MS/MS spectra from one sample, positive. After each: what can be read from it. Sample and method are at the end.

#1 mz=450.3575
1) 415.3207:100 <C27H43O3+ (H2O + NH3 lost)>
2) 397.3102:43 <C27H41O2+ (2 H2O + NH3 lost)>
3) 95.0855:19 <C7H11+>
4) 215.1795:16 <C16H23+>
5) 81.0701:16 <C6H9+>
6) 147.1166:14 <C11H15+>
7) 161.1324:14 <C12H17+>
8) 416.3246:13
9) 175.1483:13 <C13H19+>
10) 135.1169:13 <C10H15+>
11) 107.0853:13 <C8H11+>
12) 189.1642:12 <C14H21+>
13) 109.1015:11 <C8H13+>
14) 149.1327:11 <C11H17+>
15) 121.1013:10 <C9H13+>
16) 93.0698:6 <C7H9+>
17) 255.2107:6
18) 201.1639:6 <C15H21+>
19) 159.1166:6 <C12H15+>
20) 119.0856:5 <C9H11+>
21) 229.1949:5 <C17H25+>
22) 333.2418:5 <C21H33O3+>
23) 145.1015:5 <C11H13+>
24) 398.3159:5
25) 243.2099:4 <C18H27+>
26) 239.1637:4 <C14H23O3+>
Annotation: The ion is C27H48NO4+. Elutes at 5.0 min.

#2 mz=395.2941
1) 395.2939:100 <C27H39O2+ (precursor)>
2) 157.1010:38 <C12H13+>
3) 81.0701:38 <C6H9+>
4) 105.0698:9 <C8H9+>
5) 159.1170:9 <C12H15+>
6) 109.1011:8 <C8H13+>
7) 171.1176:8 <C13H15+>
8) 211.1489:8 <C16H19+>
9) 197.1317:8 <C15H17+>
10) 225.1642:7 <C17H21+>
11) 107.0854:7 <C8H11+>
12) 119.0852:7 <C9H11+>
13) 145.1007:6 <C11H13+>
14) 121.1013:6 <C9H13+>
15) 95.0857:6 <C7H11+>
16) 71.0856:6 <C5H11+>
17) 377.2873:5
18) 79.0546:5 <C6H7+>
19) 143.0856:5 <C11H11+>
20) 93.0694:5 <C7H9+>
21) 79.9689:5
22) 131.0853:5 <C10H11+>
23) 239.1791:5 <C18H23+>
24) 141.1266:5 <C9H17O+>
25) 67.0542:4 <C5H7+>
26) 55.0548:4 <C4H7+>
27) 51.0576:3
28) 53.9872:3
Annotation: The ion is C27H39O2+. Likely class: Steroids and steroid derivatives. Elutes at 5.0 min.

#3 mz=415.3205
1) 397.3102:100 <C27H41O2+ (H2O lost)>
2) 398.3135:15
3) 213.1639:15 <C16H21+>
4) 145.1011:14 <C11H13+>
5) 159.1169:13 <C12H15+>
6) 415.3211:12 <C27H43O3+ (precursor)>
7) 255.2107:12 <C19H27+>
8) 227.1794:12 <C17H23+>
9) 107.0856:11 <C8H11+>
10) 95.0856:11 <C7H11+>
11) 147.1168:10 <C11H15+>
12) 241.1954:10 <C18H25+>
13) 97.1012:10 <C7H13+>
14) 133.1012:10 <C10H13+>
15) 119.0855:10 <C9H11+>
16) 105.0699:9 <C8H9+>
17) 109.1012:8 <C8H13+>
18) 81.0700:8 <C6H9+>
19) 199.1480:8 <C15H19+>
20) 121.1011:8 <C9H13+>
21) 93.0700:7 <C7H9+>
22) 173.1326:7 <C13H17+>
23) 161.1322:6 <C12H17+>
24) 215.1797:6 <C16H23+>
25) 135.1168:6 <C10H15+>
26) 289.2156:6 <C19H29O2+>
27) 131.0853:6 <C10H11+>
28) 171.1169:6 <C13H15+>
Annotation: The ion is C27H43O3+. Elutes at 5.0 min.

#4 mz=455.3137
1) 455.3134:100 <C29H43O4+ (precursor)>
2) 159.1165:10 <C12H15+>
3) 95.0855:7 <C7H11+>
4) 187.1482:6 <C14H19+>
5) 163.1484:5 <C12H19+>
6) 437.3056:5 <C29H41O3+ (H2O lost)>
7) 121.1012:5 <C9H13+>
8) 173.1324:5 <C13H17+>
9) 107.0856:4 <C8H11+>
10) 119.0856:4 <C9H11+>
11) 145.1015:4 <C11H13+>
12) 81.0701:4 <C6H9+>
13) 175.1483:4 <C13H19+>
14) 201.1642:4 <C15H21+>
15) 185.1332:4 <C14H17+>
16) 93.0699:2 <C7H9+>
17) 133.1013:2 <C10H13+>
18) 409.3081:2
19) 135.1166:2 <C10H15+>
20) 199.1481:2 <C15H19+>
21) 109.1011:2 <C8H13+>
22) 149.0967:2 <C10H13O+>
23) 147.1165:2 <C11H15+>
24) 183.1164:1 <C14H15+>
25) 161.1322:1 <C12H17+>
26) 157.1012:1 <C12H13+>
27) 289.1785:1
28) 123.0550:1
Annotation: The ion is C29H43O4+. Elutes at 5.0 min.

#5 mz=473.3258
1) 149.0962:100 <C10H13O+>
2) 427.3206:38 <C28H43O3+ (CH2O2 lost)>
3) 187.1481:31 <C14H19+>
4) 173.1325:26 <C13H17+>
5) 175.1481:25 <C13H19+>
6) 145.1014:25 <C11H13+>
7) 135.1166:25 <C10H15+>
8) 161.1324:24 <C12H17+>
9) 185.1325:23
10) 409.3108:23 <C28H41O2+ (CH2O2 + H2O lost)>
11) 119.0855:22 <C9H11+>
12) 199.1480:22 <C15H19+>
13) 95.0855:21 <C7H11+>
14) 473.3200:20
15) 191.1428:20 <C13H19O+>
16) 107.0860:20 <C8H11+>
17) 109.1013:19 <C8H13+>
18) 159.1174:17 <C12H15+>
19) 81.0700:15 <C6H9+>
20) 233.1540:14
21) 217.1591:13 <C15H21O+>
22) 231.1378:12
23) 133.1012:12 <C10H13+>
24) 163.1479:12 <C12H19+>
25) 201.1638:12 <C15H21+>
26) 149.1330:12 <C11H17+>
27) 353.2481:12
28) 55.0548:12 <C4H7+>
Annotation: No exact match. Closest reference: Asiatic Acid, CC1CCC2(C(=O)O)CCC3(C)C(=CCC4C5(C)CC(O)C(O)C(C)(CO)C5CCC43C)C2C1C ([M+H-H2O]+ 471.3469), shifted by +1.9793 (+O -CH2). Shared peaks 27, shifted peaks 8. Ion formula C29H45O5+. The link is tentative. Elutes at 5.0 min.

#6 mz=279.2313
1) 95.0856:100 <C7H11+>
2) 81.0700:88 <C6H9+>
3) 67.0546:55 <C5H7+>
4) 109.1013:36 <C8H13+>
5) 279.2316:31 <C18H31O2+ (precursor)>
6) 123.1167:21 <C9H15+>
7) 149.0232:20
8) 93.0699:15 <C7H9+>
9) 137.1326:14 <C10H17+>
10) 121.1012:13 <C9H13+>
11) 107.0856:12 <C8H11+>
12) 135.1172:11 <C10H15+>
13) 131.0858:9 <C10H11+>
14) 69.0701:6 <C5H9+>
15) 173.1329:6
16) 83.0858:5 <C6H11+>
17) 149.1324:5 <C11H17+>
18) 79.0544:5 <C6H7+>
19) 80.9480:4
20) 177.1283:4 <C12H17O+>
21) 145.1016:4 <C11H13+>
22) 57.0705:4 <C4H9+>
Annotation: The ion is C18H31O2+. Elutes at 5.0 min.

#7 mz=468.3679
1) 397.3106:100 <C27H41O2+ (H9NO3 lost)>
2) 415.3208:38 <C27H43O3+ (2 H2O + NH3 lost)>
3) 398.3152:14
4) 145.1009:14 <C11H13+>
5) 140.0685:11
6) 159.1173:7 <C12H15+>
7) 213.1640:5 <C16H21+>
8) 206.0816:5
9) 161.1327:4 <C12H17+>
10) 343.1285:4
11) 241.1957:4 <C18H25+>
Annotation: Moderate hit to trihydroxycholestanoic acid, CC(CCCC(C)C1CCC2C3C(O)CC4CC(O)CCC4(C)C3CC(O)C12C)C(=O)O; C27H46O5 as [M+NH4]+. The formula is firmer than the structure. Elutes at 5.0 min.

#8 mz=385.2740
1) 385.2745:100 <C25H37O3+ (precursor)>
2) 367.2633:88 <C25H35O2+ (H2O lost)>
3) 173.1329:17 <C13H17+>
4) 95.0856:14 <C7H11+>
5) 368.2653:13
6) 145.1017:12 <C11H13+>
7) 101.0598:12
8) 266.2024:12 <C20H26+•>
9) 121.1011:11 <C9H13+>
10) 119.0854:11 <C9H11+>
11) 157.1012:10 <C12H13+>
12) 147.1169:10 <C11H15+>
13) 349.2501:10
14) 251.1795:10 <C19H23+>
15) 159.1162:7 <C12H15+>
16) 105.0700:6 <C8H9+>
17) 267.2079:6
18) 211.1488:6 <C16H19+>
19) 171.1169:6 <C13H15+>
20) 123.1169:6
21) 197.1325:5 <C15H17+>
22) 93.0700:5
23) 107.0855:5 <C8H11+>
24) 109.1012:5 <C8H13+>
25) 253.1957:5 <C19H25+>
26) 352.2388:5
27) 131.0852:5 <C10H11+>
28) 187.1115:4
Annotation: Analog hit: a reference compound | CC(CCC(=O)O)C1CCC2(O)C3C(O)CC4CC(O)CCC4(C)C3CCC12C | [M+H-2H2O]+ | delta +12.0000 | +C. (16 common, 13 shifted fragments) That gives C25H37O3+. The formula is firmer than the structure. Elutes at 5.0 min.

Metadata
Organism or sample type: Mus musculus
Mass spectrometer: Q Exactive
Preparation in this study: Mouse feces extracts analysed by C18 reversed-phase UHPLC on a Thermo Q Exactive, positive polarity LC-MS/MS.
Sample: medium: high-fat diet; material: feces
Data set: SEED - Fpr1
Repository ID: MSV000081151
